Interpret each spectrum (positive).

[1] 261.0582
[60.0813,109] / [85.0286,999] = C4H5O2+ (C4H9NaO6 lost) / [99.0440,32]
[101.0598,33] / [103.0390,63] = C4H7O3+ (C4H7NaO5 lost) / [104.1071,99]
[144.1021,33] / [145.0496,180] = C6H9O4+ (C2H5NaO4 lost) / [185.0808,43]
[203.0915,43] / [229.0319,85] = C7H10NaO7+ (CH4O lost) / [261.0583,361] = C8H14NaO8+ precursor
Call: Likely formula C8H14O8 ([M+Na]+, ion C8H14NaO8+). Eluted at 22 s.
Ranked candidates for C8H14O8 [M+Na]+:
  mucic acid dimethyl ester, COC(=O)C(O)C(O)C(O)C(O)C(=O)OC 6%
  COC1(C(=O)O)OC(CO)C(O)C(O)C1O 5%
  none of these 89%

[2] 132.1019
[58.0657,61] = C3H8N+ (C3H6O2 lost) / [60.0449,133] = C2H6NO+ (C4H8O lost) / [67.0546,75] = C5H7+ (CH7NO2 lost)
[69.0338,115] = C4H5O+ (C2H9NO lost) / [69.0703,75] = C5H9+ (CH5NO2 lost) / [72.0447,98] = C3H6NO+ (C3H8O lost)
[72.0811,156] = C4H10N+ (C2H4O2 lost) / [72.9374,106] / [73.0399,62]
[74.0239,151] = C2H4NO2+ (C4H10 lost) / [86.0601,128] = C4H8NO+ (C2H6O lost) / [86.0966,999] = C5H12N+ (CH2O2 lost)
[87.0442,166] = C4H7O2+ (C2H7N lost) / [88.0217,88] / [88.0395,100] = C3H6NO2+ (C3H8 lost)
[90.0551,807] = C3H8NO2+ (C3H6 lost) / [90.9033,216] / [97.0076,91]
[97.0283,76] / [106.9921,161] / [111.9768,63]
[113.9639,77] / [114.0550,143] / [114.0915,91] = C6H12NO+ (H2O lost)
[116.0707,98] = C5H10NO2+ (CH4 lost) / [122.0189,69] / [125.0026,202]
[132.1021,397] = C6H14NO2+ precursor
Call: Likely formula C6H13NO2 ([M+H]+, ion C6H14NO2+). Likely class: Carboxylic acids and derivatives. Eluted at 35 s.

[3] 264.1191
[73.0287,45] = C3H5O2+ (C6H13N3O4 lost) / [85.0286,103] = C4H5O2+ (C5H13N3O4 lost) / [90.0551,126] = C3H8NO2+ (C6H10N2O4 lost)
[103.0391,203] = C4H7O3+ (C5H11N3O3 lost) / [122.0713,73] = C6H8N3+ (C3H10O6 lost) / [132.0769,999] = C4H10N3O2+ (C5H8O4 lost)
[133.0800,50] / [264.1193,463] = C9H18N3O6+ precursor
Call: Ion formula C9H18N3O6+; adduct and structure open. This ion alone may not settle the call. Eluted at 17 s.

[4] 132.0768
[86.0966,107] / [87.0554,31] / [90.0550,999] = C3H8NO2+ (CH2N2 lost)
[91.0584,36] / [132.0768,654] = C4H10N3O2+ precursor
Call: Ion formula C4H10N3O2+; adduct and structure open. Eluted at 15 s.

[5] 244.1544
[62.9726,54] / [69.0337,64] = C4H5O+ (C8H17NO3 lost) / [69.0702,65] = C5H9+ (C7H13NO4 lost)
[81.0701,106] = C6H9+ (C6H13NO4 lost) / [83.0495,147] = C5H7O+ (C7H15NO3 lost) / [85.0286,999] = C4H5O2+ (C8H17NO2 lost)
[95.0857,85] = C7H11+ (C5H11NO4 lost) / [99.0440,71] = C5H7O2+ (C7H15NO2 lost) / [101.0598,98] = C5H9O2+ (C7H13NO2 lost)
[120.9386,59] / [124.9746,64] / [159.0805,60] = C11H11O+ (CH11NO3 lost)
[183.9131,62] / [185.0807,145] = C9H13O4+ (C3H9N lost) / [186.0295,62]
[209.1180,79] = C12H17O3+ (H2O + NH3 lost) / [244.1548,237] = C12H22NO4+ precursor
Call: Ion formula C12H22NO4+; adduct and structure open. Likely class: Fatty Acyls. Eluted at 59 s.

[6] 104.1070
[57.9631,6] / [58.0656,119] = C3H8N+ (C2H6O lost) / [59.0690,13]
[60.0449,13] = C2H6NO+ (C3H8 lost) / [60.0813,149] = C3H10N+ (C2H4O lost) / [61.0401,11]
[74.0968,14] = C4H12N+ (CH2O lost) / [75.1002,12] / [78.9974,8]
[85.0286,16] / [86.0602,24] / [97.0077,18]
[104.1071,999] = C5H14NO+ precursor
Call: Ion formula C5H14NO+; adduct and structure open. Likely class: Organonitrogen compounds. Possibly formed in the source. Eluted at 47 s.

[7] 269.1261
[74.0968,34] / [90.0621,35] / [157.9771,38]
[182.0577,723] = C10H9NNaO+ (C4H9NO lost) / [183.0610,66] / [198.1984,41]
[203.9520,41] / [210.0527,999] = C11H9NNaO2+ (C3H9N lost) / [211.0561,157]
[232.0276,39] / [255.2675,37] / [266.8866,44]
[269.1261,327] = C14H18N2NaO2+ precursor
Call: Ion formula C14H18N2NaO2+; adduct and structure open. This ion alone may not settle the call. Eluted at 74 s.

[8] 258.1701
[60.0812,96] = C3H10N+ (C10H14O4 lost) / [74.0967,127] = C4H12N+ (C9H12O4 lost) / [81.0701,86] = C6H9+ (C7H15NO4 lost)
[85.0286,999] = C4H5O2+ (C9H19NO2 lost) / [97.0649,76] = C6H9O+ (C7H15NO3 lost) / [102.0914,44] = C5H12NO+ (C8H12O3 lost)
[104.1071,87] = C5H14NO+ (C8H10O3 lost) / [123.0803,42] = C8H11O+ (C5H13NO3 lost) / [123.1169,57] = C9H15+ (C4H9NO4 lost)
[199.0965,68] = C10H15O4+ (C3H9N lost) / [258.1701,303] = C13H24NO4+ precursor
Call: Fragments are those of a acylcarnitine. Mass fits CAR 6:1, C13H23NO4, as [M+H]+. Eluted at 86 s.

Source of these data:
Source: Homo sapiens
MS platform: Q Exactive
Material: human milk
Keywords: Human milk, Breastmilk
